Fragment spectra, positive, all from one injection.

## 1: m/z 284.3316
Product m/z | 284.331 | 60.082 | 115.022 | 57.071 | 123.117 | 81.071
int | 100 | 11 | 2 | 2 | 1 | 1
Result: C19H42N+; most likely C19H42N as [M]+. No structure assigned. Likely class: Organonitrogen compounds. Estimated probability 0.96. RT = 1.6 min.
Candidates for C19H42N [M]+, with the chance of each: cetrimonium, CCCCCCCCCCCCCCCC[N+](C)(C)C, p=0.17; other, p=0.83

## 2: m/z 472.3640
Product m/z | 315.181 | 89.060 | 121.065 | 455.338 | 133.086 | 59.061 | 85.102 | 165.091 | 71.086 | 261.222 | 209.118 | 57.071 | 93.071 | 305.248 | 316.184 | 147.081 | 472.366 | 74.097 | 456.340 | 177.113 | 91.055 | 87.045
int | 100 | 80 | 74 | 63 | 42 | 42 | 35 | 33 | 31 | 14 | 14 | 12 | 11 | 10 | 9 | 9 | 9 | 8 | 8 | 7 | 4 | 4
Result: Tentative composition C26H50NO6+. Estimated probability 0.74. RT = 1.6 min

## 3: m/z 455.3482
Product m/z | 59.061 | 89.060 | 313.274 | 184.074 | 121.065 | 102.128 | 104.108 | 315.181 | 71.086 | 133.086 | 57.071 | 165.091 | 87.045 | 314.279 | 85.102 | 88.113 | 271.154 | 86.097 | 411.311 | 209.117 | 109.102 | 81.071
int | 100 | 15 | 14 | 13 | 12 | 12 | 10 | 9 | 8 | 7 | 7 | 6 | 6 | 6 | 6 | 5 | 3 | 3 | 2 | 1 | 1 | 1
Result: Ion formula C25H47N2O5+; adduct and structure open. This ion alone may not settle the call. Estimated probability 0.94. RT = 1.7 min

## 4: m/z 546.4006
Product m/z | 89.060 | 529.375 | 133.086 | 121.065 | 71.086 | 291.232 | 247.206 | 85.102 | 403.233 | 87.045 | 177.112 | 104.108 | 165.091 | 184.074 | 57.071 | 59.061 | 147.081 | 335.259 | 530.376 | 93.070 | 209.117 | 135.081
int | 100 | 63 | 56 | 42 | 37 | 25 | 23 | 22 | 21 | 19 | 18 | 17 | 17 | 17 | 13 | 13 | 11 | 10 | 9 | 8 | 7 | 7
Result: Ion formula C29H56NO8+; adduct and structure open. Likely class: Benzene and substituted derivatives. Estimated probability 1.00. RT = 1.7 min

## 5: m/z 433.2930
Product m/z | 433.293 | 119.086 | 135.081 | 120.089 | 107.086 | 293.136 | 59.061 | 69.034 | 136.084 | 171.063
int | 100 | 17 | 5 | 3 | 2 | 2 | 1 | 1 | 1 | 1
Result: C24H42NaO5+; most likely C24H42O5 as [M+Na]+. No structure assigned. This ion alone may not settle the call. Estimated probability 0.92. RT = 1.7 min

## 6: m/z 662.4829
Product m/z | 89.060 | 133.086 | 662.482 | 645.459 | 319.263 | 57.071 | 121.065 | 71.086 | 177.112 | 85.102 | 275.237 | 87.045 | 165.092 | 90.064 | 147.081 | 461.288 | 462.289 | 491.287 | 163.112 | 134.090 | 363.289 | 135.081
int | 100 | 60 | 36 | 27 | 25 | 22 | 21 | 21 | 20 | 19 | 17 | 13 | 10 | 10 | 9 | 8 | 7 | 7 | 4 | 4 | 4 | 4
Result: Level 3: related to the [M+NH4]+ ion of Nonoxynol-9, CCCCCCCCCc1ccc(OCCOCCOCCOCCOCCOCCOCCOCCOCCO)cc1, with +C2H4 (+28.0313 Da). 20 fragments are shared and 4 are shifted. Formula C35H64O10, [M+NH4]+. The scaffold is a hypothesis. RT = 1.8 min

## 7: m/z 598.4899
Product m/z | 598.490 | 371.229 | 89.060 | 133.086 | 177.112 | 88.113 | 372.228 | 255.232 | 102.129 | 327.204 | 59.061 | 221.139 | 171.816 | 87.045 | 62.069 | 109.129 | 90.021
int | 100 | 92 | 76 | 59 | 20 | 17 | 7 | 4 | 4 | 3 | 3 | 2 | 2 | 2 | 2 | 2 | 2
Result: C31H68NO9+; most likely C31H64O9 as [M+NH4]+. No structure assigned. Estimated probability 0.92. RT = 1.9 min.
Candidates for C31H64O9 [M+NH4]+, with the chance of each: CCCCCCCCCCCCCCCOCCOCCOCCOCCOCCOCCOCCOCCO, p=0.26; CCCCCCCCCCCCCC(C)OCCOCCOCCOCCOCCOCCOCCOCCO (in silico), p=0.05; CC(C)CCCC(C)CCCC(C)CCOCCOCCOCCOCCOCCOCCOCCOCCO, p=0.04; other, p=0.65

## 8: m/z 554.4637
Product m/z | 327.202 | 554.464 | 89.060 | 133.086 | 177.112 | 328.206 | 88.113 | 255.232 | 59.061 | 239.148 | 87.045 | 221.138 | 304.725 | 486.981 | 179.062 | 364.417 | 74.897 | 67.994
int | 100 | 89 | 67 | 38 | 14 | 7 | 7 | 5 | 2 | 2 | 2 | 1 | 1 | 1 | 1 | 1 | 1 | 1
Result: C29H64NO8+; most likely C29H60O8 as [M+NH4]+. No structure assigned. Estimated probability 0.98. RT = 1.9 min.
Candidates for C29H60O8 [M+NH4]+, with the chance of each: CCCCCCCCCCCCCCCOCCOCCOCCOCCOCCOCCOCCO, p=0.24; CCCCCCCCCCCCCC(C)OCCOCCOCCOCCOCCOCCOCCO (in silico), p=0.06; other, p=0.70

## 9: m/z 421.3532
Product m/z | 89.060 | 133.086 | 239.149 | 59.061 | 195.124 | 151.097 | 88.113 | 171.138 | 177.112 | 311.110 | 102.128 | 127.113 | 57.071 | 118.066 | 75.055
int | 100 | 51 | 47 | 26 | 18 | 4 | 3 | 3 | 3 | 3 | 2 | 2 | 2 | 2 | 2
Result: C23H49O6+; most likely C23H48O6 as [M+H]+. No structure assigned. Likely class: Organooxygen compounds. Estimated probability 0.98. RT = 2.0 min.
Candidates for C23H48O6 [M+H]+, with the chance of each: 2-[2-[2-[2-(2-tridecoxyethoxy)ethoxy]ethoxy]ethoxy]ethanol, CCCCCCCCCCCCCOCCOCCOCCOCCOCCO, p=0.16; CCCCCCCCCCCC(C)OCCOCCOCCOCCOCCO (in silico), p=0.08; other, p=0.76

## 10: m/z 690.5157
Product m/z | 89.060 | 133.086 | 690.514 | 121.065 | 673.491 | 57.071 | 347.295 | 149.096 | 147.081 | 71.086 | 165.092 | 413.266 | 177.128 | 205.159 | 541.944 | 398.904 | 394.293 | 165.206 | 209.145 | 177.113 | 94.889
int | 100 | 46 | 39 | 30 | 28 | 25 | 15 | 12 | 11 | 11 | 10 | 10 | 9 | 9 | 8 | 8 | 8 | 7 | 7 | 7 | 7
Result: C37H72NO10+; most likely C37H68O10 as [M+NH4]+. No structure assigned. Likely class: Phenol ethers. Estimated probability 0.97. RT = 2.2 min.
Candidates for C37H68O10 [M+NH4]+, with the chance of each: CCCCCCCCCCCCCc1ccc(OCCOCCOCCOCCOCCOCCOCCOCCOCCO)cc1 (in silico), p=0.14; other, p=0.86

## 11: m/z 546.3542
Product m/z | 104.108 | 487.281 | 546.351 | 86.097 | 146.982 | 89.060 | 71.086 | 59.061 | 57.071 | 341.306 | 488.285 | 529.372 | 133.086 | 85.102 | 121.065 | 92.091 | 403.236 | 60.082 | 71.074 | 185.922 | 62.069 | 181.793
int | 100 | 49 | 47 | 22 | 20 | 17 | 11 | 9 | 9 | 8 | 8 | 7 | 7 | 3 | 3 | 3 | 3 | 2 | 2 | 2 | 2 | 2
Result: C26H54NO7P, seen as [M+Na]+: LPC 18:0. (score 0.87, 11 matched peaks). RT = 2.4 min

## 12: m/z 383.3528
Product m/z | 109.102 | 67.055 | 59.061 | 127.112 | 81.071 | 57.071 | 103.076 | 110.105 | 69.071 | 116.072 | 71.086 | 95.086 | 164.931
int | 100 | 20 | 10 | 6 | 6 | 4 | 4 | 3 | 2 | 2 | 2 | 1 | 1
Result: Ion formula C24H47O3+; adduct and structure open. Likely class: Fatty Acyls. Estimated probability 1.00. RT = 3.6 min

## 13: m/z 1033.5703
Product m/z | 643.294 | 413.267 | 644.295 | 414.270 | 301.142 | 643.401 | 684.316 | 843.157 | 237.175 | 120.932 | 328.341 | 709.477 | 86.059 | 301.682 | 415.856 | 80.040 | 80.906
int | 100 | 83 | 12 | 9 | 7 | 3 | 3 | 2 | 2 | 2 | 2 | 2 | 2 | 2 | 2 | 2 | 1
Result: No confident match or formula. RT = 3.9 min

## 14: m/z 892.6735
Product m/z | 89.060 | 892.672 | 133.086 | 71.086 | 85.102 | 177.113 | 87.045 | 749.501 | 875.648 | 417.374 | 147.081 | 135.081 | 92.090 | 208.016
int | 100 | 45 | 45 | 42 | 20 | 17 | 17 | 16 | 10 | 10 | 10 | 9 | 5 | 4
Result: C48H94NO13+; most likely C48H90O13 as [M+NH4]+. No structure assigned. Estimated probability 0.92. RT = 4.0 min

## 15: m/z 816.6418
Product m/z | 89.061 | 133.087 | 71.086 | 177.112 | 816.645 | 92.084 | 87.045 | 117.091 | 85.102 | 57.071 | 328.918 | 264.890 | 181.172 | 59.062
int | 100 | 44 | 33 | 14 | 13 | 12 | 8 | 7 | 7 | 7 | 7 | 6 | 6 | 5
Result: C42H90NO13+; most likely C42H86O13 as [M+NH4]+. No structure assigned. Likely class: Organooxygen compounds. Estimated probability 0.94. RT = 4.1 min.
Candidates for C42H86O13 [M+NH4]+, with the chance of each: CCCCCCCCCCCCCCCCCCOCCOCCOCCOCCOCCOCCOCCOCCOCCOCCOCCOCCO, p=0.49; other, p=0.51

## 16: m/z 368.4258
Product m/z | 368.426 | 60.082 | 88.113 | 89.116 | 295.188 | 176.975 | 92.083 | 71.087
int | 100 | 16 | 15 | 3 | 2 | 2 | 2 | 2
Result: Ion formula C25H54N+; adduct and structure open. Likely class: Organonitrogen compounds. Estimated probability 0.95. RT = 4.1 min.
Candidates for C25H54N [M]+, with the chance of each: docosyl(trimethyl)azanium, CCCCCCCCCCCCCCCCCCCCCC[N+](C)(C)C, p=0.14; diethyl-icosyl-methylazanium, CCCCCCCCCCCCCCCCCCCC[N+](C)(CC)CC, p=0.05; other, p=0.81

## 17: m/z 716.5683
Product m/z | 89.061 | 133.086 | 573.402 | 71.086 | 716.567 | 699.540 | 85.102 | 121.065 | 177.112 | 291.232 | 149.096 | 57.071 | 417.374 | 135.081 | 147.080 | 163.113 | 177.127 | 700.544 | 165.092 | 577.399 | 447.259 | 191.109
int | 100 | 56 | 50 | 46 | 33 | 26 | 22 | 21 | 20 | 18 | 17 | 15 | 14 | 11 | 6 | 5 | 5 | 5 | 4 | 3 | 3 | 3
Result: Ion formula C40H78NO9+; adduct and structure open. Likely class: Phenol ethers. Estimated probability 0.93. RT = 4.2 min

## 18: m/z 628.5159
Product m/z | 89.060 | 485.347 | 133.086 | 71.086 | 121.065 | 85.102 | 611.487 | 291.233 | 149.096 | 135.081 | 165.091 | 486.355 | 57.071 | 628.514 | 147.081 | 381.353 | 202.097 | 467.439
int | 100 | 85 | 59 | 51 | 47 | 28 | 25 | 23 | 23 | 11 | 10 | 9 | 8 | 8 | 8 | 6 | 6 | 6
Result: C36H70NO7+; most likely C36H66O7 as [M+NH4]+. No structure assigned. Estimated probability 0.99. RT = 4.4 min.
Candidates for C36H66O7 [M+NH4]+, with the chance of each: CCCCCCCCCOCCOCCOCCOCCOCCOCCOc1ccc(CCCCCCCCC)cc1 (in silico), p=0.09; CCCCCCCCCCCCCCCCCCc1ccc(OCCOCCOCCOCCOCCOCCO)cc1, p=0.07; other, p=0.84

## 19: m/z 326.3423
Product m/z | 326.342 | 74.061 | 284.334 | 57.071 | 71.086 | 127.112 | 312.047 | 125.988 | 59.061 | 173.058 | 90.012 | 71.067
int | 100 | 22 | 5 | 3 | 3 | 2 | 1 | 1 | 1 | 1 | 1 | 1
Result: C21H44NO+; most likely C21H43NO as [M+H]+. No structure assigned. Likely class: Carboxylic acids and derivatives. Estimated probability 0.92. RT = 5.0 min.
Candidates for C21H43NO [M+H]+, with the chance of each: N-methyl-N-octadecylacetamide, CCCCCCCCCCCCCCCCCCN(C)C(C)=O, p=0.48; other, p=0.52

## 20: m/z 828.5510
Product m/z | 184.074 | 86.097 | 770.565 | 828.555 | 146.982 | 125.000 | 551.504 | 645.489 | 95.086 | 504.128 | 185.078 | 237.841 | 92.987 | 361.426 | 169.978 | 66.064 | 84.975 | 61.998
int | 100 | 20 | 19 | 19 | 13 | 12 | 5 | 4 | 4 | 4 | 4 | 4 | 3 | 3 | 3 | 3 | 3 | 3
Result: Ion formula C46H80NNaO8P+; adduct and structure open. Likely class: Glycerophospholipids. This ion alone may not settle the call. Estimated probability 0.91. RT = 7.4 min

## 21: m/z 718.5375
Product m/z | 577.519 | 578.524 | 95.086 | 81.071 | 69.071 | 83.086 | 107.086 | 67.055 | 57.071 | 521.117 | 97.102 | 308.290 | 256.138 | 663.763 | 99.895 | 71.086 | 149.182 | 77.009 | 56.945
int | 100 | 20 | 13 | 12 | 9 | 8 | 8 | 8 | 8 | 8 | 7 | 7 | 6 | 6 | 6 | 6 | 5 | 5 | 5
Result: PE 34:1, C39H76NO8P, [M+H]+; phosphatidylethanolamine by its class-specific fragments. RT = 9.7 min

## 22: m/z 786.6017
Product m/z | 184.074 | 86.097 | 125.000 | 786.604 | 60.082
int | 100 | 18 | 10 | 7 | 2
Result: Ion formula C44H85NO8P+; adduct and structure open. Likely class: Glycerophospholipids. Estimated probability 1.00. RT = 10.0 min

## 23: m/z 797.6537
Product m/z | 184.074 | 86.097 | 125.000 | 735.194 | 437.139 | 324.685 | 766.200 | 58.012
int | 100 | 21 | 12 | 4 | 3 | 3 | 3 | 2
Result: Ion formula C46H90N2O6P+; adduct and structure open. Likely class: Sphingolipids. Estimated probability 0.98. RT = 10.3 min

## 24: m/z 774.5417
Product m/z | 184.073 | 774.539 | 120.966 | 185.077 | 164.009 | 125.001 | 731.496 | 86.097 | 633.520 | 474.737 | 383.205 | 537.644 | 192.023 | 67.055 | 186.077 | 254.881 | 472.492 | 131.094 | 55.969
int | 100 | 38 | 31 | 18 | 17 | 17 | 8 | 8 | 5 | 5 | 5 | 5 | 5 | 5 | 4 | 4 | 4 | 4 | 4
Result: Ion formula C43H78NNaO7P+; adduct and structure open. Likely class: Glycerophospholipids. This ion alone may not settle the call. Estimated probability 0.97. RT = 10.5 min

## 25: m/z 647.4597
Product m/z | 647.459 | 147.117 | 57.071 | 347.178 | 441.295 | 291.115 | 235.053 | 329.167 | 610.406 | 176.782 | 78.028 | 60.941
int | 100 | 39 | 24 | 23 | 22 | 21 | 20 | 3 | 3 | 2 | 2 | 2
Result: C42H64O3P+; most likely C42H63O3P as [M+H]+. No structure assigned. Likely class: Benzene and substituted derivatives. Estimated probability 0.94. RT = 11.5 min.
Candidates for C42H63O3P [M+H]+, with the chance of each: Irgafos 168, CC(C)(C)c1ccc(OP(Oc2ccc(C(C)(C)C)cc2C(C)(C)C)Oc2ccc(C(C)(C)C)cc2C(C)(C)C)c(C(C)(C)C)c1, p=0.30; tris(3,5-ditert-butylphenyl) phosphite, CC(C)(C)c1cc(OP(Oc2cc(C(C)(C)C)cc(C(C)(C)C)c2)Oc2cc(C(C)(C)C)cc(C(C)(C)C)c2)cc(C(C)(C)C)c1, p=0.07; other, p=0.63

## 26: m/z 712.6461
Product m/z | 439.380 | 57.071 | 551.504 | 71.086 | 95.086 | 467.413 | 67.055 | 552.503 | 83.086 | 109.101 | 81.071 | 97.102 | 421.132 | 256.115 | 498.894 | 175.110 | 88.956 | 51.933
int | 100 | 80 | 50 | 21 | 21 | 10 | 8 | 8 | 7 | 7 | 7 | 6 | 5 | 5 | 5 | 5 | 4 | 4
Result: Level 3: TG 40:0 | C43H82O6 | [M+NH4]+. Sum composition; the individual chains are not resolved. RT = 12.3 min

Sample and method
Organism: Homo sapiens
Study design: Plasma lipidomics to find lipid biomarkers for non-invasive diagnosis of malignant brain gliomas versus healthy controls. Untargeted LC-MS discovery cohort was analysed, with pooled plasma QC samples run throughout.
Material: plasma
Method: positive mode (ESI+)
Extract: chloroform/methanol (2:1)
Dataset: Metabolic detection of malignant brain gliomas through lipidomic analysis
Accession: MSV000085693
